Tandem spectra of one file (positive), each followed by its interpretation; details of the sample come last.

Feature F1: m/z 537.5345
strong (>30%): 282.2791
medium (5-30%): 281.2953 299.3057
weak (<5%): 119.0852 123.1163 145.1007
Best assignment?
C34H69N2O2+; most likely C34H68N2O2 as [M+H]+. No structure assigned. Class: Fatty Acyls. RT = 1069 s.
Fragment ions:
119.0852 C9H11+
123.1163 C9H15+
145.1007 C11H13+
281.2953 C18H37N2+
282.2791 C18H36NO+
299.3057 C18H39N2O+
Possible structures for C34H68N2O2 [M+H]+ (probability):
N-[2-(hexadecanoylamino)ethyl]hexadecanamide, CCCCCCCCCCCCCCCC(=O)NCCNC(=O)CCCCCCCCCCCCCCC 0.49
something else 0.51

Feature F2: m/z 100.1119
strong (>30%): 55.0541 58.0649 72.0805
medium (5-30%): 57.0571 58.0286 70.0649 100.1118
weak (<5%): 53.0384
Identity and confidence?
Ion formula C6H14N+; adduct and structure open. RT = 1092 s.
Fragment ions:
53.0384 C4H5+ (C2H9N lost)
55.0541 C4H7+ (C2H7N lost)
58.0649 C3H8N+ (C3H6 lost)
70.0649 C4H8N+ (C2H6 lost)
72.0805 C4H10N+ (C2H4 lost)
100.1118 precursor

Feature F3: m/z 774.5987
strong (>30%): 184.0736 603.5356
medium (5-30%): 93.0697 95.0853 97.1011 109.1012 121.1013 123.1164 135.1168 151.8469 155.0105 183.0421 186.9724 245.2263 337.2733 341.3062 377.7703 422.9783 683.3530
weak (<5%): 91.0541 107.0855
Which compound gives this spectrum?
Fragments are those of a phosphatidylcholine. Mass fits PC 35:1, C43H84NO8P, as [M+H]+. RT = 971 s.
Fragment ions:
91.0541 C7H7+
93.0697 C7H9+
95.0853 C7H11+
97.1011 C7H13+
107.0855 C8H11+
109.1012 C8H13+
121.1013 C9H13+
123.1164 C9H15+
135.1168 C10H15+
155.0105 C3H8O5P+
183.0421 C5H12O5P+
184.0736 C5H15NO4P+
245.2263 C18H29+
337.2733 C21H37O3+
341.3062 C24H39N+•
603.5356 C39H71O4+

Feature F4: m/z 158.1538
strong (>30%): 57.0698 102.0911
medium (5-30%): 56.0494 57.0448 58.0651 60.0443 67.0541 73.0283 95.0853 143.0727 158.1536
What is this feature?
Ion formula C9H20NO+; adduct and structure open. RT = 975 s.
Fragment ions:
56.0494 C3H6N+
57.0698 C4H9+
58.0651 C3H8N+
60.0443 C2H6NO+ (C7H14 lost)
67.0541 C5H7+ (C4H13NO lost)
95.0853 C7H11+ (C2H9NO lost)
102.0911 C5H12NO+ (C4H8 lost)
158.1536 precursor
Possible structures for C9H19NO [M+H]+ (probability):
N,N-dibutylformamide, CCCCN(C=O)CCCC 0.16
something else 0.84

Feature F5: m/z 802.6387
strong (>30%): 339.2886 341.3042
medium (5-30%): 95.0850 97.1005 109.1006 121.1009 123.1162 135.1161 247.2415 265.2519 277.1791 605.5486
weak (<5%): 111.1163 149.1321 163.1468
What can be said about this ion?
monogalactosyldiacylglycerol; MGDG 18:0_18:1; C45H84O10; [M+NH4]+. Double-bond positions are not determined. RT = 1050 s.
Fragment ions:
95.0850 C7H11+
97.1005 C7H13+
109.1006 C8H13+
111.1163 C8H15+
121.1009 C9H13+
123.1162 C9H15+
135.1161 C10H15+
149.1321 C11H17+
247.2415 C18H31+
265.2519 C18H33O+
277.1791 C17H25O3+
339.2886 C21H39O3+
341.3042 C21H41O3+
605.5486 C39H73O4+

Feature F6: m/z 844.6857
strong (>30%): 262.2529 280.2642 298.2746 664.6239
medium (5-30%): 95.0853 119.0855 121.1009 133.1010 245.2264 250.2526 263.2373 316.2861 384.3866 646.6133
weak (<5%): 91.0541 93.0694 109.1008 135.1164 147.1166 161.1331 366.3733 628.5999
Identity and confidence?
C48H94NO10+; most likely C48H93NO10 as [M+H]+. No structure assigned. RT = 1048 s.
Fragment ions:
91.0541 C7H7+
93.0694 C7H9+
95.0853 C7H11+
109.1008 C8H13+
119.0855 C9H11+
121.1009 C9H13+
133.1010 C10H13+
135.1164 C10H15+
147.1166 C11H15+
161.1331 C12H17+
245.2264 C18H29+
250.2526 C17H32N+
262.2529 C18H32N+
263.2373 C18H31O+
298.2746 C18H36NO2+
366.3733 C24H48NO+
646.6133 C42H80NO3+
664.6239 C42H82NO4+

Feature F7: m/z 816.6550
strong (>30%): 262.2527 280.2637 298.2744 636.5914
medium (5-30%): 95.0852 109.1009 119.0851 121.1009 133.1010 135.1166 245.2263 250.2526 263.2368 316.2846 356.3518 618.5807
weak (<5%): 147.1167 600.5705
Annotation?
[M+H]+ of HexCer 40:1;O4, C46H89NO10. RT = 978 s.
Fragment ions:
95.0852 C7H11+
109.1009 C8H13+
119.0851 C9H11+
121.1009 C9H13+
133.1010 C10H13+
135.1166 C10H15+
147.1167 C11H15+
245.2263 C18H29+
250.2526 C17H32N+
262.2527 C18H32N+
263.2368 C18H31O+
280.2637 C18H34NO+
298.2744 C18H36NO2+
316.2846 C18H38NO3+
356.3518 C22H46NO2+
618.5807 C40H76NO3+
636.5914 C40H78NO4+

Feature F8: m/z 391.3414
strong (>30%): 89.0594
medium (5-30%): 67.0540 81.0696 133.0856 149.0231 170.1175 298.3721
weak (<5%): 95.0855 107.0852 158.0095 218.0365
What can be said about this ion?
C22H47O5+; most likely C22H46O5 as [M+H]+. No structure assigned. RT = 970 s.
Fragment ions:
67.0540 C5H7+
81.0696 C6H9+
95.0855 C7H11+
107.0852 C8H11+
Possible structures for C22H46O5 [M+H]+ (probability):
2-[2-[2-(2-tetradecoxyethoxy)ethoxy]ethoxy]ethanol, CCCCCCCCCCCCCCOCCOCCOCCOCCO 0.48
CCCCCCCCCCC(C)CCOCCOCCOCCOCCO (in silico) 0.03
something else 0.49

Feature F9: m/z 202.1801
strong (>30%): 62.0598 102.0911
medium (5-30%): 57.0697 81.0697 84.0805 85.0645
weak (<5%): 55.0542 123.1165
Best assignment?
Neutral formula C11H23NO2 ([M+H]+); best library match 4-Hydroxy-1-(2-hydroxyethyl)-2,2,6,6-tetramethylpiperidine, SMILES CC1(C)CC(O)CC(C)(C)N1CCO. RT = 1099 s.
Fragment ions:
55.0542 C4H7+
57.0697 C4H9+
62.0598 C2H8NO+
81.0697 C6H9+
84.0805 C5H10N+ tetrahydropyridinium (piperidine type)
85.0645 C5H9O+
102.0911 C5H12NO+
123.1165 C9H15+ (C2H9NO2 lost)

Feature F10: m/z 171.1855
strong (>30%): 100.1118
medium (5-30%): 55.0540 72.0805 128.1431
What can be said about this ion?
Ion formula C10H23N2+; adduct and structure open. RT = 1091 s.
Fragment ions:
55.0540 C4H7+
72.0805 C4H10N+ (C6H13N lost)
100.1118 C6H14N+ (C4H9N lost)
128.1431 C8H18N+ (C2H5N lost)

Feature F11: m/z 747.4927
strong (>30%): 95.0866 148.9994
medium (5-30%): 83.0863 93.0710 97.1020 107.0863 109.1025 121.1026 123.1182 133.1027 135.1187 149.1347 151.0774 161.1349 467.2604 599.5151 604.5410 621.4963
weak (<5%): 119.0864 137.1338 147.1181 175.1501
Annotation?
Ion formula C41H73NaO8P+; adduct and structure open. Another ion of the same compound would help confirm this. RT = 1059 s.
Fragment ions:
83.0863 C6H11+
107.0863 C8H11+

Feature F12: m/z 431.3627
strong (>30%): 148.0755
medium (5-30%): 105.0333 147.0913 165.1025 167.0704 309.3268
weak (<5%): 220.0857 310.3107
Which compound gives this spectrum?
C27H47N2O2+; most likely C27H46N2O2 as [M+H]+. No structure assigned. RT = 974 s.
Fragment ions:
105.0333 C7H5O+
147.0913 C9H11N2+
148.0755 C9H10NO+
165.1025 C9H13N2O+
309.3268 C20H41N2+
310.3107 C20H40NO+

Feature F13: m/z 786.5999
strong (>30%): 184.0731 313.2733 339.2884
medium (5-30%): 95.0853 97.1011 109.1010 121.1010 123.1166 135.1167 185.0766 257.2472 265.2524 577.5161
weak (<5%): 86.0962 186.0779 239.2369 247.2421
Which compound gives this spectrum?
Level 3: PC 36:2 | C44H84NO8P | [M+H]+. RT = 959 s.
Fragment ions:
86.0962 C5H12N+
95.0853 C7H11+
97.1011 C7H13+
109.1010 C8H13+
121.1010 C9H13+
123.1166 C9H15+
135.1167 C10H15+
184.0731 C5H15NO4P+
239.2369 C16H31O+
247.2421 C18H31+
257.2472 C16H33O2+
265.2524 C18H33O+
313.2733 C19H37O3+
339.2884 C21H39O3+
577.5161 C37H69O4+

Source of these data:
Organism or sample type: Piper
MS platform: Orbitrap ID-X
Preparation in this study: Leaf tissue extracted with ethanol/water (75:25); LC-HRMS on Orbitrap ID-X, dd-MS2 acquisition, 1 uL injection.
Extract: ethanol/water 75:25
Material: leaf
Method: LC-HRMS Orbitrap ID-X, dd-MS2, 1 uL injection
Dataset: Piper Plants LC-HRMS Screening
